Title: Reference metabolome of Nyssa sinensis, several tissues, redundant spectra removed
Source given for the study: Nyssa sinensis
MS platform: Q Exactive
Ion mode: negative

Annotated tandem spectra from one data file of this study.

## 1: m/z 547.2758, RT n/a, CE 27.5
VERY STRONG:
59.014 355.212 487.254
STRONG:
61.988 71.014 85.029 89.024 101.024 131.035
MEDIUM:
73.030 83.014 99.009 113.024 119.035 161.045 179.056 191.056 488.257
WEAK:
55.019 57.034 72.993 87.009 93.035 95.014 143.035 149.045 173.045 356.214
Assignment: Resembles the [M+CH3COO]- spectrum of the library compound (CC1(C)C2CC=C(COC3OC(COC4OCC(O)(CO)C4O)C(O)C(O)C3O)C1C2, m/z 505.2291); the precursor differs by +C3H6. Formula C24H40O10, [M+CH3COO]-. Treat the relationship as a lead only.
Peak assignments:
59.014: C2H3O2-
71.014: C3H3O2-
73.030: C3H5O2-
85.029: C4H5O2-
89.024: C3H5O3-
99.009: C4H3O3-
101.024: C4H5O3-
113.024: C5H5O3-
131.035: C5H7O4-
143.035: C6H7O4-
149.045: C5H9O5-
161.045: C6H9O5-
191.056: C7H11O6-
355.212: C19H31O6-
487.254: C24H39O10- (loss of C2H4O2)

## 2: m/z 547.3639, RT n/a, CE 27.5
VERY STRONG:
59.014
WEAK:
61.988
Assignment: Best ion formula, uncertain: C32H51O7-.
Peak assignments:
59.014: C2H3O2-

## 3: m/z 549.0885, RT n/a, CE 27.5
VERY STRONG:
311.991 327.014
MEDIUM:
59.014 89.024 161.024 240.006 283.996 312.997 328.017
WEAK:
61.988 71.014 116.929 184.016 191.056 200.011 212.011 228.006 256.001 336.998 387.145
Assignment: Composition C24H21O15-; not identified further.
Structure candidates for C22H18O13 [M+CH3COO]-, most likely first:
Nyssoside, COc1c(OC2OC(CO)C(O)C(O)C2O)cc2c(=O)oc3c4c(cc5c(=O)oc1c2c35)OCO4 (0.15)
other (0.85)
Peak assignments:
59.014: C2H3O2-
89.024: C3H5O3-
161.024: C9H5O3-

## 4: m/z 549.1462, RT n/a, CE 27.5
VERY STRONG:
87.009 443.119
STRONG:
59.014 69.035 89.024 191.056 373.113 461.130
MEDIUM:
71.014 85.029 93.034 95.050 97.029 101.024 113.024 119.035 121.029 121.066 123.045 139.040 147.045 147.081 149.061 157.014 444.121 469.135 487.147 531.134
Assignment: Ion C22H29O16-, likely [M-H]- of C22H30O16; structure open.
Peak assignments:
59.014: C2H3O2-
69.035: C4H5O-
71.014: C3H3O2-
85.029: C4H5O2-
87.009: C3H3O3-
89.024: C3H5O3-
93.034: C6H5O-
95.050: C6H7O-
97.029: C5H5O2-
101.024: C4H5O3-
113.024: C5H5O3-
119.035: C4H7O4-
121.029: C7H5O2-
121.066: C8H9O-
123.045: C7H7O2-
139.040: C7H7O3-
147.045: C9H7O2-
147.081: C10H11O-
149.061: C9H9O2-
157.014: C6H5O5-
191.056: C7H11O6-
373.113: C16H21O10-
443.119: C19H23O12-
461.130: C19H25O13- (loss of C3H4O3)
469.135: C21H25O12- (loss of CH4O4)
487.147: C21H27O13- (loss of CH2O3)

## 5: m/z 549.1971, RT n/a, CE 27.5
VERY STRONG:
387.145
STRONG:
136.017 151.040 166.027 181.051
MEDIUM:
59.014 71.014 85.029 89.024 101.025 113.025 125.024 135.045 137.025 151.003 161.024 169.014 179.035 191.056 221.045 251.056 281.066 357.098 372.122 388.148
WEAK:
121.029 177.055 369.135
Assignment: Ion C27H33O12-, likely [M-H]- of C27H34O12; structure open.
Structure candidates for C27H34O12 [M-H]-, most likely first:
Eucommin A, COc1cc(C2OCC3C(c4cc(OC)c(OC5OC(CO)C(O)C(O)C5O)c(OC)c4)OCC23)ccc1O (0.16)
Isoeucommin A, COc1cc(C2OCC3C(c4cc(OC)c(O)c(OC)c4)OCC23)ccc1OC1OC(CO)C(O)C(O)C1O (0.06)
other (0.78)
Peak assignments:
59.014: C2H3O2-
71.014: C3H3O2-
85.029: C4H5O2-
89.024: C3H5O3-
101.025: C4H5O3-
113.025: C5H5O3-
121.029: C7H5O2-
125.024: C6H5O3-
135.045: C8H7O2-
136.017: C7H4O3-•
137.025: C7H5O3-
151.040: C8H7O3-
161.024: C9H5O3-
166.027: C8H6O4-•
169.014: C7H5O5-
177.055: C10H9O3-
179.035: C9H7O4-
181.051: C9H9O4-
191.056: C7H11O6-
251.056: C12H11O6-
281.066: C13H13O7-
357.098: C19H17O7-
369.135: C21H21O6-
387.145: C21H23O7-

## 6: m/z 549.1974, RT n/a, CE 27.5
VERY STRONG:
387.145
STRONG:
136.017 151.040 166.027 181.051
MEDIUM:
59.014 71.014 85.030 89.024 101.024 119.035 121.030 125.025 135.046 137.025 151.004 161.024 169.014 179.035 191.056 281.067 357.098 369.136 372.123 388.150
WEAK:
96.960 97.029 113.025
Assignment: Ion C27H33O12-, likely [M-H]- of C27H34O12; structure open. Likely class: Lignan glycosides.
Structure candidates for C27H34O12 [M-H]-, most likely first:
Eucommin A, COc1cc(C2OCC3C(c4cc(OC)c(OC5OC(CO)C(O)C(O)C5O)c(OC)c4)OCC23)ccc1O (0.16)
Isoeucommin A, COc1cc(C2OCC3C(c4cc(OC)c(O)c(OC)c4)OCC23)ccc1OC1OC(CO)C(O)C(O)C1O (0.06)
other (0.78)
Peak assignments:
59.014: C2H3O2-
71.014: C3H3O2-
85.030: C4H5O2-
89.024: C3H5O3-
97.029: C5H5O2-
101.024: C4H5O3-
113.025: C5H5O3-
119.035: C4H7O4-
121.030: C7H5O2-
125.025: C6H5O3-
135.046: C8H7O2-
136.017: C7H4O3-•
137.025: C7H5O3-
151.040: C8H7O3-
161.024: C9H5O3-
166.027: C8H6O4-•
169.014: C7H5O5-
179.035: C9H7O4-
181.051: C9H9O4-
191.056: C7H11O6-
281.067: C13H13O7-
357.098: C19H17O7-
369.136: C21H21O6-
387.145: C21H23O7-

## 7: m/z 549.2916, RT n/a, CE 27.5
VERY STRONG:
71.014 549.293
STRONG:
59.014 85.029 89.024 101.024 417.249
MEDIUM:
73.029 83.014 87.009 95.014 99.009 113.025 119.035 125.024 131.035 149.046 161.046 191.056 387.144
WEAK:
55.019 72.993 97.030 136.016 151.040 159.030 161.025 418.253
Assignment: Composition C26H45O12-; not identified further.
Peak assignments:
55.019: C3H3O-
59.014: C2H3O2-
71.014: C3H3O2-
72.993: C2HO3-
73.029: C3H5O2-
83.014: C4H3O2-
85.029: C4H5O2-
87.009: C3H3O3-
89.024: C3H5O3-
95.014: C5H3O2-
97.030: C5H5O2-
99.009: C4H3O3-
101.024: C4H5O3-
113.025: C5H5O3-
119.035: C4H7O4-
125.024: C6H5O3-
131.035: C5H7O4-
149.046: C5H9O5-
151.040: C8H7O3-
159.030: C6H7O5-
161.025: C9H5O3-
161.046: C6H9O5-
191.056: C7H11O6-
417.249: C21H37O8-
549.293: C26H45O12- (precursor)

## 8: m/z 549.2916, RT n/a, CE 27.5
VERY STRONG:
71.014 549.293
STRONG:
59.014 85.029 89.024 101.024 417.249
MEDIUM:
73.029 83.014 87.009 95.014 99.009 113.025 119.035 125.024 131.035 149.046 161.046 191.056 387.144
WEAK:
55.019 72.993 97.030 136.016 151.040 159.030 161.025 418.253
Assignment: Composition C26H45O12-; not identified further.
Peak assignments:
55.019: C3H3O-
59.014: C2H3O2-
71.014: C3H3O2-
72.993: C2HO3-
73.029: C3H5O2-
83.014: C4H3O2-
85.029: C4H5O2-
87.009: C3H3O3-
89.024: C3H5O3-
95.014: C5H3O2-
97.030: C5H5O2-
99.009: C4H3O3-
101.024: C4H5O3-
113.025: C5H5O3-
119.035: C4H7O4-
125.024: C6H5O3-
131.035: C5H7O4-
149.046: C5H9O5-
151.040: C8H7O3-
159.030: C6H7O5-
161.025: C9H5O3-
161.046: C6H9O5-
191.056: C7H11O6-
417.249: C21H37O8-
549.293: C26H45O12- (precursor)

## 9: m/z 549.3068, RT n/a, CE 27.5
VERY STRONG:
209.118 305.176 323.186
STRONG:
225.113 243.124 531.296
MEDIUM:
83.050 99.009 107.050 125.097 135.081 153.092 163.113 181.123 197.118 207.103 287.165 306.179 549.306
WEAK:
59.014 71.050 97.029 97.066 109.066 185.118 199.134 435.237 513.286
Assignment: Composition C30H45O9-; not identified further.
Peak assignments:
59.014: C2H3O2-
71.050: C4H7O-
83.050: C5H7O-
97.029: C5H5O2-
97.066: C6H9O-
99.009: C4H3O3-
107.050: C7H7O-
109.066: C7H9O-
125.097: C8H13O-
135.081: C9H11O-
153.092: C9H13O2-
163.113: C11H15O-
181.123: C11H17O2-
185.118: C10H17O3-
197.118: C11H17O3-
199.134: C11H19O3-
207.103: C12H15O3-
209.118: C12H17O3-
225.113: C12H17O4-
243.124: C12H19O5-
287.165: C18H23O3-
305.176: C18H25O4-
323.186: C18H27O5-
513.286: C30H41O7- (loss of 2 H2O)
531.296: C30H43O8- (loss of H2O)
549.306: C30H45O9- (precursor)

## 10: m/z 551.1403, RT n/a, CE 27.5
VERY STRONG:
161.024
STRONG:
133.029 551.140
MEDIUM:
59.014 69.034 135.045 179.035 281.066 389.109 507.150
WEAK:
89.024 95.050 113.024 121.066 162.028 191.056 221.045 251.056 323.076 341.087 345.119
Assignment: Ion C25H27O14-, likely [M-H]- of C25H28O14; structure open.
Structure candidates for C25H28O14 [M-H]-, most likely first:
CC1OC(=O)CC2C(C(=O)O)=COC(OC3OC(COC(=O)C=Cc4ccc(O)c(O)c4)C(O)C(O)C3O)C12 (0.07)
C=CC1C(OC2OC(COC(=O)C=Cc3ccc(O)c(O)c3)C(O)C(O)C2O)OC=C(C(=O)O)C1CC(=O)O (in silico) (0.05)
other (0.88)
Peak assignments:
59.014: C2H3O2-
69.034: C4H5O-
121.066: C8H9O-
133.029: C8H5O2-
135.045: C8H7O2-
161.024: C9H5O3-
179.035: C9H7O4-
221.045: C11H9O5-
281.066: C13H13O7-
345.119: C15H21O9-
389.109: C16H21O11-
507.150: C24H27O12- (loss of CO2)
551.140: C25H27O14- (precursor)

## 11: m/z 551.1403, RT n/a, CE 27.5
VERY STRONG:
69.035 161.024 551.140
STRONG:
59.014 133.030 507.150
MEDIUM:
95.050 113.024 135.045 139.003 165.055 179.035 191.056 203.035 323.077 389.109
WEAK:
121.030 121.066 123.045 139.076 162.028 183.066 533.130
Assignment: Ion C25H27O14-, likely [M-H]- of C25H28O14; structure open.
Structure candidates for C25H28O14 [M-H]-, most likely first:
CC1OC(=O)CC2C(C(=O)O)=COC(OC3OC(COC(=O)C=Cc4ccc(O)c(O)c4)C(O)C(O)C3O)C12 (0.07)
C=CC1C(OC2OC(COC(=O)C=Cc3ccc(O)c(O)c3)C(O)C(O)C2O)OC=C(C(=O)O)C1CC(=O)O (in silico) (0.05)
other (0.88)
Peak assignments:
59.014: C2H3O2-
69.035: C4H5O-
95.050: C6H7O-
113.024: C5H5O3-
121.030: C7H5O2-
121.066: C8H9O-
133.030: C8H5O2-
135.045: C8H7O2-
139.076: C8H11O2-
161.024: C9H5O3-
165.055: C9H9O3-
179.035: C9H7O4-
183.066: C9H11O4-
191.056: C7H11O6-
203.035: C11H7O4-
323.077: C15H15O8-
389.109: C16H21O11-
507.150: C24H27O12- (loss of CO2)
551.140: C25H27O14- (precursor)

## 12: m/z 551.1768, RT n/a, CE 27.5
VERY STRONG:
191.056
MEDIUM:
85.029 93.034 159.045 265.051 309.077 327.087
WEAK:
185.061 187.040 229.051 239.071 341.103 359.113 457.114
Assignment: Ion C26H31O13-, likely [M-H]- of C26H32O13; structure open.
Peak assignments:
85.029: C4H5O2-
93.034: C6H5O-
159.045: C10H7O2-
187.040: C11H7O3-
191.056: C7H11O6-
265.051: C16H9O4-
309.077: C18H13O5-
327.087: C18H15O6-
457.114: C23H21O10- (loss of C3H10O3)

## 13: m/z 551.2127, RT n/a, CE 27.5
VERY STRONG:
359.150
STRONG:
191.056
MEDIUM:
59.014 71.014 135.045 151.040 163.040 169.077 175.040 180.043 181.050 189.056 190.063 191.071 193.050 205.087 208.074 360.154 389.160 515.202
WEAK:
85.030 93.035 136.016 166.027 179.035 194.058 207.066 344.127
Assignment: Composition C27H35O12-; not identified further.
Peak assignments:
59.014: C2H3O2-
71.014: C3H3O2-
85.030: C4H5O2-
93.035: C6H5O-
135.045: C8H7O2-
151.040: C8H7O3-
163.040: C9H7O3-
175.040: C10H7O3-
179.035: C9H7O4-
181.050: C9H9O4-
189.056: C11H9O3-
190.063: C11H10O3-•
191.056: C7H11O6-
191.071: C11H11O3-
193.050: C10H9O4-
205.087: C12H13O3-
208.074: C11H12O4-•
359.150: C20H23O6-
389.160: C21H25O7-

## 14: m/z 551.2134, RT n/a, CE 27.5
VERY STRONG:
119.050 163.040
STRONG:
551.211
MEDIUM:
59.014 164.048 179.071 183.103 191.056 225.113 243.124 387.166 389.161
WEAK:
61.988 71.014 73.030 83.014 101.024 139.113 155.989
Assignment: Ion C27H35O12-, likely [M-H]- of C27H36O12; structure open.
Peak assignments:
59.014: C2H3O2-
71.014: C3H3O2-
83.014: C4H3O2-
119.050: C8H7O-
139.113: C9H15O-
163.040: C9H7O3-
179.071: C10H11O3-
183.103: C10H15O3-
191.056: C7H11O6-
225.113: C12H17O4-
243.124: C12H19O5-
387.166: C18H27O9-
389.161: C21H25O7-
551.211: C27H35O12- (precursor)

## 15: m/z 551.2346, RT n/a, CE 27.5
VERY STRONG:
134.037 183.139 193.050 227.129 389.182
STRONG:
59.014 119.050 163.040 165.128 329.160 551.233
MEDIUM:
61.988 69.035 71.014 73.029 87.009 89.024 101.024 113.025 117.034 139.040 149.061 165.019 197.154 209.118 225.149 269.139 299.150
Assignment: Ion C24H39O14-, likely [M-H]- of C24H40O14; structure open.
Peak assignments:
59.014: C2H3O2-
69.035: C4H5O-
71.014: C3H3O2-
73.029: C3H5O2-
87.009: C3H3O3-
89.024: C3H5O3-
101.024: C4H5O3-
113.025: C5H5O3-
117.034: C8H5O-
119.050: C8H7O-
134.037: C8H6O2-•
139.040: C7H7O3-
149.061: C9H9O2-
163.040: C9H7O3-
165.019: C8H5O4-
165.128: C11H17O-
183.139: C11H19O2-
193.050: C10H9O4-
197.154: C12H21O2-
209.118: C12H17O3-
225.149: C13H21O3-
227.129: C12H19O4-
299.150: C15H23O6-
329.160: C16H25O7-
389.182: C18H29O9-
551.233: C24H39O14- (precursor)

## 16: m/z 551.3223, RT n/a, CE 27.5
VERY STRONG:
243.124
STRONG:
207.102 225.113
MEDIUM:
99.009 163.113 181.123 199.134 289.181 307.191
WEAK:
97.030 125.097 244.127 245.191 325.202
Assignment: Ion C30H47O9-, likely [M-H]- of C30H48O9; structure open.
Peak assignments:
99.009: C4H3O3-
125.097: C8H13O-
163.113: C11H15O-
181.123: C11H17O2-
199.134: C11H19O3-
207.102: C12H15O3-
225.113: C12H17O4-
243.124: C12H19O5-
289.181: C18H25O3-
307.191: C18H27O4-
325.202: C18H29O5-

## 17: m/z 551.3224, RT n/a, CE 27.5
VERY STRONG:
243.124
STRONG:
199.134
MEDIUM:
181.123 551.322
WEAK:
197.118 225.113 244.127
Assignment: Ion C30H47O9-, likely [M-H]- of C30H48O9; structure open.
Peak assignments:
181.123: C11H17O2-
199.134: C11H19O3-
243.124: C12H19O5-
551.322: C30H47O9- (precursor)

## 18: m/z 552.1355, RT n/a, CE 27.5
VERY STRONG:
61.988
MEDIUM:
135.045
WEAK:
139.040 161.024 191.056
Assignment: The ion is best explained as C24H26NO14-.
Peak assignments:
135.045: C8H7O2-
139.040: C7H7O3-
161.024: C9H5O3-
191.056: C7H11O6-

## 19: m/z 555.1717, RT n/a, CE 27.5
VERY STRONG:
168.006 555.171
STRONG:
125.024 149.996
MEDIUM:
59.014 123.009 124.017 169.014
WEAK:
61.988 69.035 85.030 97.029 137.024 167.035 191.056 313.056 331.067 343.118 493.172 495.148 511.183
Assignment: Ion C25H31O14-, likely [M-H]- of C25H32O14; structure open.
Peak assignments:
59.014: C2H3O2-
69.035: C4H5O-
97.029: C5H5O2-
124.017: C6H4O3-•
125.024: C6H5O3-
137.024: C7H5O3-
168.006: C7H4O5-•
169.014: C7H5O5-
191.056: C7H11O6-
493.172: C24H29O11- (loss of CH2O3)
555.171: C25H31O14- (precursor)

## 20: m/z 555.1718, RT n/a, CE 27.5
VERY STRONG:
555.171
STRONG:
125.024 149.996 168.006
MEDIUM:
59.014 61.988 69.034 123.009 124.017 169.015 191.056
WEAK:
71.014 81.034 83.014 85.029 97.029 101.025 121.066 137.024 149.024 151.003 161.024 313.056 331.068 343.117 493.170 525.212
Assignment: Composition C25H31O14-; not identified further.
Peak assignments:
59.014: C2H3O2-
69.034: C4H5O-
85.029: C4H5O2-
97.029: C5H5O2-
121.066: C8H9O-
124.017: C6H4O3-•
125.024: C6H5O3-
137.024: C7H5O3-
168.006: C7H4O5-•
169.015: C7H5O5-
191.056: C7H11O6-
331.068: C13H15O10-
555.171: C25H31O14- (precursor)

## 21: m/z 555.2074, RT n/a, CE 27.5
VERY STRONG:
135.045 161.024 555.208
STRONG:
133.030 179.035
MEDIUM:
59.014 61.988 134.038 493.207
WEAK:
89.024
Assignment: Ion C26H35O13-, likely [M-H]- of C26H36O13; structure open. Likely class: Fatty Acyls.
Peak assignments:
59.014: C2H3O2-
89.024: C3H5O3-
133.030: C8H5O2-
135.045: C8H7O2-
161.024: C9H5O3-
179.035: C9H7O4-
493.207: C25H33O10- (loss of CH2O3)
555.208: C26H35O13- (precursor)

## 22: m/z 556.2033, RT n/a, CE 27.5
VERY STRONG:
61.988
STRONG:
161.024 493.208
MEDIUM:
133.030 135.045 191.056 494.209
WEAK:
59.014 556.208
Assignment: Precursor ion composition C25H34NO13-; no structure assigned.
Peak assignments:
133.030: C8H5O2-
135.045: C8H7O2-
161.024: C9H5O3-
191.056: C7H11O6-
556.208: C25H34NO13- (precursor)
